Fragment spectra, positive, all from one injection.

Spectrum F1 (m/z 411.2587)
59.050: 35 <C3H7O+>, 74.097: 6, 103.039: 100 <C4H7O3+>, 117.055: 12 <C5H9O3+>, 220.040: 2
Interpretation: Composition C19H39O9+; not identified further. Another ion of the same compound would help confirm this. Confidence 0.93. Retention 5.3 min.

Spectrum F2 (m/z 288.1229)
69.071: 2, 84.045: 19 <C4H6NO+>, 133.065: 100 <C9H9O+>, 135.081: 5 <C9H11O+>, 145.102: 3, 159.081: 5 <C11H11O+>, 161.096: 3, 187.076: 22 <C12H11O2+>, 205.085: 2, 220.838: 6, 227.260: 2, 242.118: 8 <C15H16NO2+ loss of CH2O2>, 270.112: 3, 270.156: 2, 288.124: 7 <precursor>
Interpretation: Composition C16H18NO4+; not identified further. Confidence 0.99. Retention 5.7 min.

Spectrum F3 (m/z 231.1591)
55.055: 56 <C4H7+>, 59.050: 18 <C3H7O+>, 67.055: 11 <C5H7+>, 69.034: 17 <C4H5O+>, 69.071: 22 <C5H9+>, 79.055: 16 <C6H7+>, 81.070: 15 <C6H9+>, 83.086: 45 <C6H11+>, 89.060: 29 <C4H9O2+>, 97.102: 100 <C7H13+>, 99.044: 25 <C5H7O2+>, 107.086: 18 <C8H11+>, 119.085: 13 <C9H11+>, 125.096: 92 <C8H13O+>, 129.070: 12 <C10H9+>, 133.101: 12 <C10H13+ loss of C2H10O4>, 143.086: 16 <C11H11+ loss of CH12O4>, 143.107: 17 <C8H15O2+ loss of C4H8O2>, 157.101: 28, 169.122: 62 <C10H17O2+ loss of C2H6O2>, 171.117: 33, 173.097: 12, 185.096: 20, 185.132: 28, 189.091: 16, 189.128: 13, 213.092: 13, 213.128: 17
Interpretation: Composition C12H23O4+; not identified further. Confidence 1.00. Retention 5.1 min.

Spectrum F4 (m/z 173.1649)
57.071: 28 <C4H9+>, 74.097: 100 <C4H12N+ loss of C5H9NO>, 117.070: 2, 131.086: 6, 145.101: 6, 158.072: 2, 158.109: 2, 173.165: 30 <precursor>
Interpretation: C9H21N2O+; most likely C9H20N2O as [M+H]+. No structure assigned. Confidence 0.98. Retention 5.9 min.
Chance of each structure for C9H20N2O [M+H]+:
  N,N'-Dibutylurea, CCCCNC(=O)NCCCC, p=27%
  not listed, p=73%

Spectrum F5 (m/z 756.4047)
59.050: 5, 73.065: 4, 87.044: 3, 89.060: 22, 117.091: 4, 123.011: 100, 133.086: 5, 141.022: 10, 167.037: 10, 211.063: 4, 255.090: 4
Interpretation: No annotation. Retention 5.9 min.

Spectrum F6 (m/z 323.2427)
55.055: 11 <C4H7+>, 59.050: 11 <C3H7O+>, 69.071: 17 <C5H9+>, 73.065: 21 <C4H9O+>, 81.070: 6 <C6H9+>, 87.044: 7 <C4H7O2+>, 89.060: 100 <C4H9O2+>, 93.070: 8 <C7H9+>, 95.086: 9 <C7H11+>, 107.070: 17 <C4H11O3+>, 107.085: 8 <C8H11+>, 109.065: 8 <C7H9O+>, 109.102: 7 <C8H13+>, 119.085: 13 <C9H11+>, 121.101: 6 <C9H13+>, 123.081: 8 <C8H11O+>, 131.086: 6 <C10H11+>, 133.086: 11 <C6H13O3+>, 133.101: 8 <C10H13+>, 135.081: 7 <C9H11O+>, 145.101: 8 <C11H13+>, 149.096: 9 <C10H13O+>, 161.095: 6 <C11H13O+>, 175.112: 7 <C12H15O+>, 189.128: 7, 195.118: 7, 217.122: 7, 259.133: 7
Interpretation: C16H35O6+; most likely C16H34O6 as [M+H]+. No structure assigned. Confidence 0.94. Retention 5.9 min.

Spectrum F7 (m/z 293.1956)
55.055: 7 <C4H7+>, 59.050: 6 <C3H7O+>, 69.034: 4, 69.070: 11 <C5H9+>, 83.086: 4 <C6H11+>, 89.060: 100 <C4H9O2+>, 95.086: 3, 97.065: 3, 97.101: 6 <C7H13+>, 99.044: 8 <C5H7O2+>, 101.060: 61 <C5H9O2+>, 107.085: 7 <C8H11+>, 109.101: 5 <C8H13+>, 121.101: 3, 125.059: 3, 125.096: 12 <C8H13O+>, 133.086: 41 <C6H13O3+>, 143.106: 4, 145.101: 4, 149.096: 4, 159.080: 3, 159.117: 6 <C12H15+>, 169.122: 24, 187.111: 5, 201.127: 4, 205.122: 3, 229.122: 4, 229.159: 3
Interpretation: C14H29O6+; most likely C14H28O6 as [M+H]+. No structure assigned. Confidence 0.98. Retention 5.3 min.

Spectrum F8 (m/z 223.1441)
55.055: 6 <C4H7+>, 69.034: 1 <C4H5O+>, 70.066: 2 <C4H8N+>, 83.086: 21 <C6H11+>, 93.070: 1 <C7H9+>, 96.045: 16 <C5H6NO+>, 98.060: 23 <C5H8NO+>, 107.086: 2 <C8H11+>, 108.081: 1 <C7H10N+>, 109.065: 1 <C7H9O+>, 109.101: 3 <C8H13+>, 119.085: 1 <C9H11+>, 121.065: 1 <C8H9O+>, 122.060: 2 <C7H8NO+>, 123.080: 2 <C8H11O+>, 125.071: 2 <C6H9N2O+ loss of C6H10O>, 126.091: 30 <C7H12NO+ loss of C5H7NO>, 136.076: 19 <C8H10NO+ loss of C4H9NO>, 149.060: 6 <C9H9O2+ loss of C3H10N2>, 149.097: 1 <C10H13O+ loss of C2H6N2O>, 150.091: 11 <C9H12NO+ loss of C3H7NO>, 163.075: 2 <C10H11O2+ loss of C2H8N2>, 177.091: 2 <C11H13O2+ loss of CH6N2>, 178.123: 12 <C11H16NO+ loss of CH3NO>, 205.063: 1, 205.134: 2 <C12H17N2O+ loss of H2O>, 206.118: 2 <C12H16NO2+ loss of NH3>, 223.144: 100 <precursor>
Interpretation: Composition C12H19N2O2+; not identified further. Confidence 0.98. Retention 5.2 min.

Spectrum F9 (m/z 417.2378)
57.071: 4, 74.097: 11, 107.086: 5, 109.065: 4, 117.071: 15 <C9H9+>, 119.086: 4, 130.086: 24 <C6H12NO2+>, 134.097: 9 <C9H12N+>, 145.101: 4, 156.102: 8 <C8H14NO2+>, 160.112: 18 <C11H14N+>, 161.096: 4, 169.101: 4, 171.117: 4, 175.076: 4, 185.097: 4, 203.107: 4, 217.046: 27, 217.083: 3, 234.149: 100 <C14H20NO2+>, 237.092: 4, 303.339: 5, 325.178: 4, 330.305: 4, 343.201: 7, 357.138: 4, 357.185: 5, 417.236: 7 <precursor>
Interpretation: Level 3: C23H32N2O5 | [M+H]+ | ramipril or isomer | C(=O)(OCC)C(CCc1ccccc1)NC(C)C(=O)N1C(C(=O)O)CC2CCCC21. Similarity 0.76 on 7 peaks. Retention 5.4 min.

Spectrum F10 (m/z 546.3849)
59.050: 14 <C3H7O+>, 67.907: 3, 68.058: 3, 68.964: 3, 74.097: 10, 81.912: 3, 87.044: 8 <C4H7O2+>, 89.060: 100 <C4H9O2+>, 103.039: 7 <C4H7O3+>, 131.071: 3, 133.086: 64 <C6H13O3+>, 141.055: 3, 177.112: 6 <C8H17O4+>, 303.328: 6
Interpretation: C25H56NO11+; most likely C25H52O11 as [M+NH4]+. No structure assigned. Confidence 0.93. Retention 5.6 min.
Chance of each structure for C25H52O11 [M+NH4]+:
  CC(CO)OCC(C)OCC(C)OCC(C)OCC(C)OCCOCCOCCOCCOCCO (in silico), p=11%
  CC(O)COC(C)COC(C)COC(C)COC(C)COCCOCCOCCOCCOCCO (in silico), p=5%
  not listed, p=84%

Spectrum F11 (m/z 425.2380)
59.050: 100 <C3H7O+>, 73.029: 10 <C3H5O2+>, 74.097: 6, 77.060: 3, 117.055: 67 <C5H9O3+>, 131.070: 3
Interpretation: Composition C19H37O10+; not identified further. Another ion of the same compound would help confirm this. Confidence 0.91. Retention 5.6 min.

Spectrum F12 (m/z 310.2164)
57.034: 26 <C3H5O+>, 74.097: 3, 91.055: 13 <C7H7+>, 105.034: 74 <C7H5O+>, 105.071: 11 <C8H9+>, 117.070: 8 <C9H9+>, 159.117: 7 <C12H15+>, 187.111: 3, 195.116: 10 <C15H15+>, 205.103: 3, 218.961: 6, 219.116: 14, 223.111: 23, 247.148: 8 <C19H19+ loss of C2H9NO>, 265.158: 100 <C19H21O+ loss of C2H7N>, 303.340: 3, 310.216: 5 <precursor>
Interpretation: Composition C21H28NO+; not identified further. Confidence 1.00. Retention 5.9 min.

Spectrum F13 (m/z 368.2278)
57.070: 5 <C4H9+>, 59.050: 11 <C3H7O+>, 69.070: 6 <C5H9+>, 74.097: 34, 87.045: 7 <C4H7O2+>, 89.060: 9 <C4H9O2+>, 99.045: 7 <C5H7O2+>, 101.060: 5 <C5H9O2+>, 103.039: 100 <C4H7O3+>, 106.017: 4, 107.086: 5 <C8H11+>, 108.132: 4, 109.102: 4 <C8H13+>, 123.080: 4, 125.096: 6 <C8H13O+>, 147.066: 7 <C6H11O4+>, 159.116: 4, 169.123: 18 <C10H17O2+>, 188.113: 4, 199.807: 4, 220.207: 15 <C15H26N+>, 227.143: 5, 269.188: 4, 287.164: 6, 305.138: 5, 305.173: 6, 315.159: 8, 333.169: 7
Interpretation: Composition C16H34NO8+; not identified further. Class: Carboxylic acids and derivatives. Confidence 0.96. Retention 5.8 min.

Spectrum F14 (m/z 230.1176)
79.055: 4 <C6H7+>, 91.055: 25 <C7H7+>, 105.034: 2, 117.070: 10 <C9H9+>, 129.070: 8 <C10H9+>, 157.101: 41 <C12H13+ loss of C2H3NO2>, 185.096: 14 <C13H13O+ loss of CH3NO>, 213.091: 100 <C14H13O2+ loss of NH3>, 230.118: 17 <precursor>
Interpretation: Composition C14H16NO2+; not identified further. Confidence 0.99. Retention 5.8 min.

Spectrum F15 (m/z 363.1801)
69.034: 100 <C4H5O+>, 81.070: 4 <C6H9+>, 87.044: 31 <C4H7O2+>, 95.086: 4 <C7H11+>, 105.055: 6 <C4H9O3+>, 107.086: 4 <C8H11+>, 109.065: 4, 119.086: 4, 121.065: 4, 121.102: 4, 123.081: 4 <C8H11O+>, 145.101: 5 <C11H13+>, 149.096: 4 <C10H13O+>, 155.071: 8 <C8H11O3+>, 173.081: 4, 187.111: 5 <C13H15O+>, 211.148: 4, 215.106: 4, 218.818: 6, 229.123: 4 <C15H17O2+>, 243.138: 4, 271.133: 4, 285.148: 4, 299.164: 6 <C19H23O3+ loss of CH2O2 + H2O>, 317.174: 5 <C19H25O4+ loss of CH2O2>, 327.158: 4, 345.171: 6 <C20H25O5+ loss of H2O>, 363.181: 12 <precursor>
Interpretation: C20H27O6+; most likely C20H26O6 as [M+H]+. No structure assigned. Confidence 0.81. Retention 5.5 min.

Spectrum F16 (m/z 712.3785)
59.050: 5 <C3H7O+>, 73.065: 4, 87.045: 2, 89.060: 22, 117.091: 3, 123.011: 100, 133.086: 5, 141.022: 10, 167.037: 11, 211.063: 5, 255.089: 3
Interpretation: Formula only (level 4): C40H47F2N7O3, [M+H]+. Retention 5.7 min.

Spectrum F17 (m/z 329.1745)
81.070: 39 <C6H9+>, 119.049: 29 <C8H7O+>, 119.086: 39 <C9H11+>, 121.101: 30 <C9H13+>, 131.085: 29 <C10H11+>, 133.101: 100 <C10H13+>, 145.101: 51 <C11H13+>, 147.080: 35, 151.073: 38, 157.101: 34 <C12H13+>, 171.116: 38 <C13H15+>, 173.096: 35 <C12H13O+>, 183.117: 33 <C14H15+>, 185.096: 35 <C13H13O+>, 209.080: 51, 223.111: 30, 227.105: 30, 239.143: 32 <C17H19O+ loss of C3H6O3>, 241.122: 31 <C16H17O2+ loss of C4H8O2>, 241.158: 86 <C17H21O+ loss of C3H4O3>, 243.120: 86, 265.158: 32, 269.155: 35 <C18H21O2+ loss of C2H4O2>, 283.135: 33, 283.170: 65 <C19H23O2+ loss of CH2O2>, 303.332: 29, 311.126: 54, 311.164: 69 <C20H23O3+ loss of H2O>
Interpretation: Composition C20H25O4+; not identified further. Confidence 0.99. Retention 5.8 min.

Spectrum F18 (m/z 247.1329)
53.039: 8 <C4H5+>, 59.050: 8 <C3H7O+>, 93.070: 10 <C7H9+>, 95.086: 9 <C7H11+>, 100.112: 42, 105.070: 13 <C8H9+>, 107.086: 11 <C8H11+>, 109.029: 100 <C6H5O2+>, 119.086: 16 <C9H11+>, 131.085: 14 <C10H11+>, 133.101: 8 <C10H13+>, 143.085: 9 <C11H11+>, 145.101: 28 <C11H13+>, 159.080: 14 <C11H11O+ loss of C4H8O2>, 159.117: 24 <C12H15+ loss of C3H4O3>, 173.096: 12 <C12H13O+ loss of C3H6O2>, 173.133: 14 <C13H17+ loss of C2H2O3>, 187.075: 10, 187.111: 17 <C13H15O+ loss of C2H4O2>, 187.148: 39, 201.091: 9 <C13H13O2+ loss of C2H6O>, 201.128: 23 <C14H17O+ loss of CH2O2>, 205.159: 43, 219.146: 15, 229.086: 12, 229.123: 12 <C15H17O2+ loss of H2O>, 229.159: 13, 247.133: 37 <precursor>
Interpretation: Composition C15H19O3+; not identified further. Confidence 1.00. Retention 5.9 min.

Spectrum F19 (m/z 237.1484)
81.070: 11 <C6H9+>, 93.070: 16 <C7H9+>, 95.049: 9, 95.086: 9 <C7H11+>, 105.070: 9 <C8H9+>, 107.086: 19 <C8H11+>, 109.065: 9 <C7H9O+>, 119.086: 12 <C9H11+>, 121.064: 12 <C8H9O+>, 121.101: 12 <C9H13+>, 131.085: 10 <C10H11+>, 133.101: 14 <C10H13+>, 135.080: 18 <C9H11O+>, 137.060: 12 <C8H9O2+>, 139.075: 12 <C8H11O2+ loss of C6H10O>, 149.096: 14 <C10H13O+ loss of C4H8O2>, 151.075: 9 <C9H11O2+ loss of C5H10O>, 159.117: 46 <C12H15+ loss of C2H6O3>, 163.075: 19 <C10H11O2+ loss of C4H10O>, 163.111: 10 <C11H15O+ loss of C3H6O2>, 173.132: 13 <C13H17+ loss of CH2O2 + H2O>, 177.127: 28 <C12H17O+ loss of C2H4O2>, 181.086: 25, 191.107: 9 <C12H15O2+ loss of C2H6O>, 191.143: 17 <C13H19O+ loss of CH2O2>, 213.921: 9, 219.138: 29 <C14H19O2+ loss of H2O>, 237.148: 100 <precursor>
Interpretation: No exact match. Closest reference: parthenolide, C=C1C(=O)OC2C1CCC(C)=CCCC1(C)OC21 ([M+H]+ 249.1485), shifted by -12.0000 (-C). (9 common, 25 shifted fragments) Ion C14H21O3+, neutral C14H20O3. The formula is firmer than the structure. Retention 5.9 min.

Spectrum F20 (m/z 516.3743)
59.050: 49 <C3H7O+>, 71.050: 5 <C4H7O+>, 74.097: 23, 87.044: 8 <C4H7O2+>, 89.060: 98 <C4H9O2+>, 99.939: 5, 103.076: 7 <C5H11O2+>, 117.091: 9 <C6H13O2+>, 133.086: 100 <C6H13O3+>, 191.127: 10 <C9H19O4+>, 259.263: 6 <C16H35O2+>, 303.327: 15, 339.904: 5, 367.401: 5
Interpretation: Composition C24H54NO10+; not identified further. Confidence 0.95. Retention 5.9 min.

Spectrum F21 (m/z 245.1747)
55.055: 24 <C4H7+>, 59.050: 100 <C3H7O+>, 69.071: 13 <C5H9+>, 81.070: 9 <C6H9+>, 83.086: 18 <C6H11+>, 95.086: 7 <C7H11+>, 97.102: 54 <C7H13+>, 103.076: 11 <C5H11O2+>, 105.070: 9 <C8H9+>, 107.086: 12 <C8H11+>, 119.086: 10 <C9H11+>, 125.096: 52 <C8H13O+>, 143.086: 11 <C11H11+>, 143.106: 10 <C8H15O2+>, 145.101: 10 <C11H13+>, 147.081: 8 <C10H11O+ loss of C3H14O3>, 157.102: 20 <C12H13+ loss of CH12O4>, 169.122: 8 <C10H17O2+ loss of C3H8O2>, 171.117: 13, 185.096: 13, 185.132: 13, 199.111: 22, 199.147: 9, 203.107: 8, 203.144: 7, 217.086: 8, 217.122: 9, 227.105: 8
Interpretation: Composition C13H25O4+; not identified further. Confidence 1.00. Retention 5.8 min.

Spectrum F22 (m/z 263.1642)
57.034: 11 <C3H5O+>, 69.071: 13 <C5H9+>, 105.070: 11 <C8H9+>, 107.086: 11 <C8H11+>, 119.086: 19 <C9H11+>, 133.101: 15 <C10H13+>, 143.085: 12 <C11H11+>, 147.080: 83 <C10H11O+>, 147.116: 13 <C11H15+>, 157.101: 14 <C12H13+>, 161.096: 19 <C11H13O+>, 161.132: 47 <C12H17+>, 171.116: 15 <C13H15+ loss of C3H8O3>, 175.111: 20 <C12H15O+ loss of C4H8O2>, 189.091: 16 <C12H13O2+ loss of C4H10O>, 189.127: 16 <C13H17O+ loss of C3H6O2>, 199.111: 17, 199.147: 10, 203.070: 12, 203.106: 19, 203.142: 24, 217.086: 10, 217.122: 36 <C14H17O2+ loss of C2H6O>, 217.158: 100 <C15H21O+ loss of CH2O2>, 221.153: 11, 245.118: 16, 245.153: 65 <C16H21O2+ loss of H2O>, 263.164: 56 <precursor>
Interpretation: Composition C16H23O3+; not identified further. Confidence 1.00. Retention 5.2 min.

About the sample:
Source given for the study: environmental samples
Instrument: Q Exactive HF
Preparation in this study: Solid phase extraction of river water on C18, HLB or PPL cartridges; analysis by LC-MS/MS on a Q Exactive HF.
Sample: extract: HLB solid phase extraction; material: river water dissolved organic matter
Project: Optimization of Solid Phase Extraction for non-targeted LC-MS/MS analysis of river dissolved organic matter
